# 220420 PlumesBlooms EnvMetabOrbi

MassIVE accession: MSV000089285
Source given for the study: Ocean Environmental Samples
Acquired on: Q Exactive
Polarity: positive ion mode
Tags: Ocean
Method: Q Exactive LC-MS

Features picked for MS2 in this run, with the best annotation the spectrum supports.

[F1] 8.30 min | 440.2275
TALL, over 30%: m/z 313.143 [C19H21O4+], 327.159 [C20H23O4+], 331.154 [C19H23O5+], 345.169 [C20H25O5+], 363.180 [C20H27O6+], 373.164 [C21H25O6+], 377.196 [C21H29O6+], 391.177 [C21H27O7+], 405.188, 423.203 [C22H31O8+]
-> C22H34NO8+; most likely C22H30O8 as [M+NH4]+. No structure assigned. (p = 0.92)

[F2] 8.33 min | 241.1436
TALL, over 30%: m/z 107.086 [C8H11+], 121.101 [C9H13+], 125.096 [C8H13O+], 135.117 [C10H15+], 163.112 [C11H15O+], 181.122 [C11H17O2+], 205.122 [C13H17O2+], 223.133 [C13H19O3+], 241.143 [C13H21O4+ precursor]
MEDIUM, 5 to 30%: m/z 177.128 [C12H17O+]
-> C13H21O4+; most likely C13H20O4 as [M+H]+. No structure assigned. (p = 0.96)

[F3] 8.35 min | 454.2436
TALL, over 30%: m/z 243.159 [C13H23O4+], 359.186 [C21H27O5+], 387.181 [C22H27O6+], 419.208 [C23H31O7+]
MEDIUM, 5 to 30%: m/z 299.164, 327.159 [C20H23O4+], 341.175 [C21H25O4+], 377.199, 405.197, 437.225
-> C23H36NO8+; most likely C23H32O8 as [M+NH4]+. No structure assigned. (p = 0.95)

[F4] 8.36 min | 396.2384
TALL, over 30%: m/z 283.169 [C19H23O2+], 287.164 [C18H23O3+], 301.143 [C18H21O4+], 319.154 [C18H23O5+], 329.175 [C20H25O4+], 347.148, 361.164, 361.201 [C21H29O5+], 379.174, 379.213 [C21H31O6+]
-> C21H34NO6+; most likely C21H30O6 as [M+NH4]+. No structure assigned. (p = 0.96)

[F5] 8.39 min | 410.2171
TALL, over 30%: m/z 269.154 [C18H21O2+], 315.159 [C19H23O4+], 319.155 [C18H23O5+], 333.170 [C19H25O5+], 343.154 [C20H23O5+], 347.185 [C20H27O5+], 361.165 [C20H25O6+], 375.180 [C21H27O6+], 393.191 [C21H29O7+], 410.219 [C21H32NO7+ precursor]
-> C21H32NO7+; most likely C21H28O7 as [M+NH4]+. No structure assigned. (p = 0.97)

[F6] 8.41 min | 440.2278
TALL, over 30%: m/z 285.149, 313.143 [C19H21O4+], 327.159 [C20H23O4+], 331.154 [C19H23O5+], 345.170 [C20H25O5+], 363.181 [C20H27O6+], 373.163, 391.175 [C21H27O7+], 405.189, 423.204
-> C22H34NO8+; most likely C22H30O8 as [M+NH4]+. No structure assigned. (p = 0.93)

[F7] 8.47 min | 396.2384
TALL, over 30%: m/z 329.175 [C20H25O4+], 347.186 [C20H27O5+], 361.202 [C21H29O5+], 379.174
MEDIUM, 5 to 30%: m/z 159.117 [C12H15+], 301.144 [C18H21O4+], 301.180 [C19H25O3+], 347.148, 361.164, 379.214
-> C21H34NO6+; most likely C21H30O6 as [M+NH4]+. No structure assigned. (p = 0.97)

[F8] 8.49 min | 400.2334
TALL, over 30%: m/z 177.091 [C11H13O2+], 273.148 [C17H21O3+], 287.164 [C18H23O3+], 305.139 [C17H21O5+], 305.175 [C18H25O4+], 315.159 [C19H23O4+], 333.170 [C19H25O5+], 351.144, 351.181 [C19H27O6+], 365.196 [C20H29O6+]
-> C20H34NO7+; most likely C20H30O7 as [M+NH4]+. No structure assigned. (p = 0.91)

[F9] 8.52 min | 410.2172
TALL, over 30%: m/z 193.050 [C10H9O4+], 315.159 [C19H23O4+], 333.170 [C19H25O5+], 343.153 [C20H23O5+], 343.191, 347.185 [C20H27O5+], 361.165 [C20H25O6+], 375.180 [C21H27O6+], 375.218, 393.190 [C21H29O7+]
-> C21H32NO7+; most likely C21H28O7 as [M+NH4]+. No structure assigned. (p = 0.93)

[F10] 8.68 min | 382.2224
TALL, over 30%: m/z 171.138 [C10H19O2+], 269.154 [C18H21O2+], 287.164 [C18H23O3+], 301.180 [C19H25O3+], 305.175 [C18H25O4+], 315.159 [C19H23O4+], 319.191 [C19H27O4+], 333.170 [C19H25O5+], 347.185 [C20H27O5+], 365.196 [C20H29O6+]
-> C20H32NO6+; most likely C20H28O6 as [M+NH4]+. No structure assigned. (p = 0.94)

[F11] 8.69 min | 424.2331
TALL, over 30%: m/z 297.148 [C19H21O3+], 315.159 [C19H23O4+], 329.175 [C20H25O4+], 343.154 [C20H23O5+], 347.186 [C20H27O5+], 357.170 [C21H25O5+], 361.201 [C21H29O5+], 375.181 [C21H27O6+], 389.195 [C22H29O6+], 407.209
-> C22H34NO7+; most likely C22H30O7 as [M+NH4]+. No structure assigned. (p = 0.97)

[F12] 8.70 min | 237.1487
TALL, over 30%: m/z 159.117 [C12H15+], 205.123 [C13H17O2+]
MEDIUM, 5 to 30%: m/z 177.128 [C12H17O+], 237.149 [C14H21O3+ precursor]
SHORT, up to 5%: m/z 117.070, 119.086, 131.086, 133.101, 149.096, 177.091
-> Ion formula C14H21O3+; adduct and structure open. (p = 1.00)

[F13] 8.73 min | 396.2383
TALL, over 30%: m/z 283.169 [C19H23O2+], 301.180 [C19H25O3+], 315.196 [C20H27O3+], 329.175 [C20H25O4+], 343.190 [C21H27O4+], 347.149, 347.186 [C20H27O5+], 361.202 [C21H29O5+], 379.174, 379.213 [C21H31O6+]
-> Ion formula C21H34NO6+; adduct and structure open. (p = 1.00)

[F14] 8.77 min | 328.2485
TALL, over 30%: m/z 158.118 [C8H16NO2+], 176.128 [C8H18NO3+], 328.248 [C18H34NO4+ precursor]
MEDIUM, 5 to 30%: m/z 140.107 [C8H14NO+], 310.238 [C18H32NO3+]
SHORT, up to 5%: m/z 81.070, 95.086, 99.080, 123.080 [C8H11O+], 141.091
-> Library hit: CC(C)CC1NC(=O)CCCCCCCC(C)OC(=O)CC1O; C18H33NO4; [M+H]+.

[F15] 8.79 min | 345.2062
TALL, over 30%: m/z 165.091 [C10H13O2+], 345.206 [C21H29O4+ precursor]
MEDIUM, 5 to 30%: m/z 105.070 [C8H9+], 107.086 [C8H11+], 121.102 [C9H13+], 123.081 [C8H11O+], 137.096 [C9H13O+], 267.138 [C18H19O2+], 285.148 [C18H21O3+], 327.195 [C21H27O3+]
-> Ion formula C21H29O4+; adduct and structure open. (p = 1.00)

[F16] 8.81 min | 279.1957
TALL, over 30%: m/z 223.133 [C13H19O3+]
MEDIUM, 5 to 30%: m/z 149.060 [C9H9O2+], 167.071 [C9H11O3+]
SHORT, up to 5%: m/z 149.024, 159.117, 279.196 [C17H27O3+ precursor]
-> Ion formula C17H27O3+; adduct and structure open. (p = 1.00)

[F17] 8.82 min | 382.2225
TALL, over 30%: m/z 287.164 [C18H23O3+], 305.175 [C18H25O4+], 315.159 [C19H23O4+], 333.170 [C19H25O5+], 347.186 [C20H27O5+], 365.196 [C20H29O6+]
MEDIUM, 5 to 30%: m/z 259.169 [C17H23O2+], 269.154 [C18H21O2+], 301.180 [C19H25O3+], 319.191 [C19H27O4+]
-> C20H32NO6+; most likely C20H28O6 as [M+NH4]+. No structure assigned. (p = 0.97)

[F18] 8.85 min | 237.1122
TALL, over 30%: m/z 177.091 [C11H13O2+], 195.102 [C11H15O3+]
MEDIUM, 5 to 30%: m/z 149.060 [C9H9O2+], 193.122 [C12H17O2+], 205.086 [C12H13O3+], 237.112 [C13H17O4+ precursor]
SHORT, up to 5%: m/z 121.065, 135.081, 178.099, 205.122
-> Ion formula C13H17O4+; adduct and structure open. (p = 1.00)

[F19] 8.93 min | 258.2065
TALL, over 30%: m/z 226.180 [C13H24NO2+]
MEDIUM, 5 to 30%: m/z 81.070 [C6H9+], 83.086 [C6H11+], 95.085 [C7H11+], 107.085 [C8H11+], 163.148 [C12H19+], 173.132 [C13H17+], 180.174 [C12H22N+], 181.158 [C12H21O+], 208.169 [C13H22NO+]
-> Ion formula C14H28NO3+; adduct and structure open. Class: Fatty Acyls. (p = 1.00)

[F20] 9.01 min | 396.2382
TALL, over 30%: m/z 90.055, 301.180 [C19H25O3+], 315.196 [C20H27O3+], 329.175 [C20H25O4+], 333.207 [C20H29O4+], 347.148, 347.186 [C20H27O5+], 361.201 [C21H29O5+], 379.174, 379.213 [C21H31O6+]
-> Ion formula C21H34NO6+; adduct and structure open. (p = 1.00)

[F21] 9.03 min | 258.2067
TALL, over 30%: m/z 226.180 [C13H24NO2+]
MEDIUM, 5 to 30%: m/z 81.070 [C6H9+], 95.086 [C7H11+], 163.148 [C12H19+], 173.133 [C13H17+], 180.175 [C12H22N+], 181.159 [C12H21O+], 208.170 [C13H22NO+], 223.169 [C14H23O2+], 241.180 [C14H25O3+]
-> Ion formula C14H28NO3+; adduct and structure open. Class: Fatty Acyls. (p = 1.00)

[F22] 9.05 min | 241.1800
TALL, over 30%: m/z 111.044 [C6H7O2+], 121.101 [C9H13+], 135.117 [C10H15+], 153.128 [C10H17O+], 163.112 [C11H15O+], 181.122 [C11H17O2+], 191.107, 209.117, 223.169 [C14H23O2+], 227.128
-> Ion formula C14H25O3+; adduct and structure open. (p = 0.99)

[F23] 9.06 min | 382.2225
TALL, over 30%: m/z 187.148 [C14H19+], 243.175 [C17H23O+], 259.169 [C17H23O2+], 287.164 [C18H23O3+], 305.175 [C18H25O4+], 315.159 [C19H23O4+], 319.190 [C19H27O4+], 333.170 [C19H25O5+], 347.186 [C20H27O5+], 365.196 [C20H29O6+]
-> C20H32NO6+; most likely C20H28O6 as [M+NH4]+. No structure assigned. (p = 0.98)

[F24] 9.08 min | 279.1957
TALL, over 30%: m/z 247.169 [C16H23O2+]
MEDIUM, 5 to 30%: m/z 145.101 [C11H13+], 159.117 [C12H15+], 191.107 [C12H15O2+], 201.164 [C15H21+], 205.123 [C13H17O2+], 205.159 [C14H21O+], 219.174 [C15H23O+], 279.196 [C17H27O3+ precursor]
SHORT, up to 5%: m/z 149.024
-> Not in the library, but it fragments like Methyl jasmonate (CCC=CCC1C(=O)CCC1CC(=O)OC) offset by +54.0470 = +C4H6. So [M+H]+ of C17H26O3. The formula is firmer than the structure.

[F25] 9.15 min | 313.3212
TALL, over 30%: m/z 142.159 [C9H20N+], 172.170 [C10H22NO+], 313.321 [C19H41N2O+ precursor]
SHORT, up to 5%: m/z 130.159, 184.170, 239.118
-> C19H41N2O+; most likely C19H40N2O as [M+H]+. No structure assigned. Class: Carboxylic acids and derivatives. (p = 1.00).
Structure candidates for C19H40N2O [M+H]+, most likely first: CCCCCCCCNCCC(=O)NCCCCCCCC (in silico): 10%; not listed: 90%

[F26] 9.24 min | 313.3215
TALL, over 30%: m/z 142.159 [C9H20N+], 172.170 [C10H22NO+], 313.322 [C19H41N2O+ precursor]
MEDIUM, 5 to 30%: m/z 268.264 [C17H34NO+]
SHORT, up to 5%: m/z 81.070, 95.086 [C7H11+], 109.101, 130.159, 184.170, 221.117
-> C19H41N2O+; most likely C19H40N2O as [M+H]+. No structure assigned. Class: Carboxylic acids and derivatives. (p = 0.94)

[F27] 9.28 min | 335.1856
TALL, over 30%: m/z 107.086 [C8H11+], 115.075 [C6H11O2+], 170.985, 188.995, 257.154 [C17H21O2+], 275.164 [C17H23O3+], 303.159 [C18H23O4+], 317.175 [C19H25O4+], 318.177, 335.185 [C19H27O5+ precursor]
-> Ion formula C19H27O5+; adduct and structure open. (p = 1.00)

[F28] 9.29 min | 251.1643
TALL, over 30%: m/z 98.984, 135.080 [C9H11O+], 177.091 [C11H13O2+], 191.143 [C13H19O+], 219.138 [C14H19O2+], 251.164 [C15H23O3+ precursor]
MEDIUM, 5 to 30%: m/z 159.117 [C12H15+], 173.133 [C13H17+], 191.107 [C12H15O2+], 219.103
-> Ion formula C15H23O3+; adduct and structure open. (p = 1.00)

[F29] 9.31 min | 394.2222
TALL, over 30%: m/z 98.097, 116.107, 156.139 [C9H18NO+], 174.149 [C9H20NO2+], 345.170 [C20H25O5+], 376.321, 377.263
MEDIUM, 5 to 30%: m/z 299.164 [C19H23O3+], 359.185 [C21H27O5+], 377.196 [C21H29O6+]
-> Ion formula C21H32NO6+; adduct and structure open. (p = 0.99)

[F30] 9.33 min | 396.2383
TALL, over 30%: m/z 96.081, 107.086 [C8H11+], 121.101 [C9H13+], 283.169 [C19H23O2+], 301.180 [C19H25O3+], 329.176 [C20H25O4+], 347.186 [C20H27O5+], 361.202 [C21H29O5+], 379.212 [C21H31O6+], 379.268
-> Ion formula C21H34NO6+; adduct and structure open. (p = 1.00)

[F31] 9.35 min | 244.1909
TALL, over 30%: m/z 170.154 [C10H20NO+], 212.165 [C12H22NO2+]
MEDIUM, 5 to 30%: m/z 142.159 [C9H20N+], 216.196 [C12H26NO2+], 244.191 [C13H26NO3+ precursor]
SHORT, up to 5%: m/z 104.071, 158.154, 226.181
-> C13H26NO3+; most likely C13H25NO3 as [M+H]+. No structure assigned. Class: Carboxylic acids and derivatives. (p = 0.99).
Structure candidates for C13H25NO3 [M+H]+, most likely first: CCCCCCCCN(C=O)CCC(=O)OC (in silico): 14%; not listed: 86%

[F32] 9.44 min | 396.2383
TALL, over 30%: m/z 257.190 [C18H25O+], 283.169 [C19H23O2+], 301.180 [C19H25O3+], 319.154 [C18H23O5+], 329.175 [C20H25O4+], 333.206 [C20H29O4+], 347.186 [C20H27O5+], 351.180 [C19H27O6+], 361.201 [C21H29O5+], 379.212 [C21H31O6+]
-> C21H34NO6+; most likely C21H30O6 as [M+NH4]+. No structure assigned. (p = 0.95)

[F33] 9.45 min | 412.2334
TALL, over 30%: m/z 89.060 [C4H9O2+], 133.086 [C6H13O3+]
MEDIUM, 5 to 30%: m/z 177.113 [C8H17O4+], 201.185 [C12H25O2+], 283.176 [C12H27O7+], 317.175 [C19H25O4+], 345.170 [C20H25O5+], 363.180 [C20H27O6+], 377.196 [C21H29O6+], 395.300
-> C21H34NO7+; most likely C21H30O7 as [M+NH4]+. No structure assigned. (p = 0.97)

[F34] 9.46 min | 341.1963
TALL, over 30%: m/z 195.102 [C11H15O3+], 209.154 [C13H21O2+], 227.128 [C12H19O4+]
MEDIUM, 5 to 30%: m/z 107.086 [C8H11+], 139.039 [C7H7O3+], 153.091 [C9H13O2+], 167.107 [C10H15O2+], 195.138 [C12H19O2+], 213.142, 225.112 [C12H17O4+]
-> C18H29O6+; most likely C18H28O6 as [M+H]+. No structure assigned. (p = 0.90)

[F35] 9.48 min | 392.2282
TALL, over 30%: m/z 149.024 [C8H5O3+], 215.128 [C11H19O4+]
MEDIUM, 5 to 30%: m/z 111.044 [C6H7O2+], 115.075 [C6H11O2+], 143.071 [C7H11O3+], 150.027, 374.306
SHORT, up to 5%: m/z 129.055 [C6H9O3+], 161.081 [C7H13O4+], 375.176
-> C18H34NO8+; most likely C18H30O8 as [M+NH4]+. No structure assigned. (p = 0.97)

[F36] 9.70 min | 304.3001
TALL, over 30%: m/z 91.054 [C7H7+], 304.300 [C21H38N+ precursor]
MEDIUM, 5 to 30%: m/z 212.237 [C14H30N+]
SHORT, up to 5%: m/z 272.100
-> Ion formula C21H38N+; adduct and structure open. Class: Benzene and substituted derivatives. (p = 1.00)

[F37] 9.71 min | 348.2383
TALL, over 30%: m/z 101.060 [C5H9O2+], 111.044 [C6H7O2+], 129.055 [C6H9O3+], 135.117 [C10H15+], 147.065 [C6H11O4+], 153.128 [C10H17O+], 185.154 [C11H21O2+], 331.185
MEDIUM, 5 to 30%: m/z 143.070 [C7H11O3+], 281.176 [C16H25O4+]
-> C17H34NO6+; most likely C17H30O6 as [M+NH4]+. No structure assigned. Class: Fatty Acyls. (p = 0.96)

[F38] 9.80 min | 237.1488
TALL, over 30%: m/z 237.149 [C14H21O3+ precursor]
MEDIUM, 5 to 30%: m/z 135.081 [C9H11O+], 135.117 [C10H15+], 145.101 [C11H13+], 163.112 [C11H15O+], 165.091 [C10H13O2+], 181.122 [C11H17O2+], 191.107 [C12H15O2+], 219.138 [C14H19O2+]
SHORT, up to 5%: m/z 109.065 [C7H9O+]
-> Ion formula C14H21O3+; adduct and structure open. (p = 1.00)
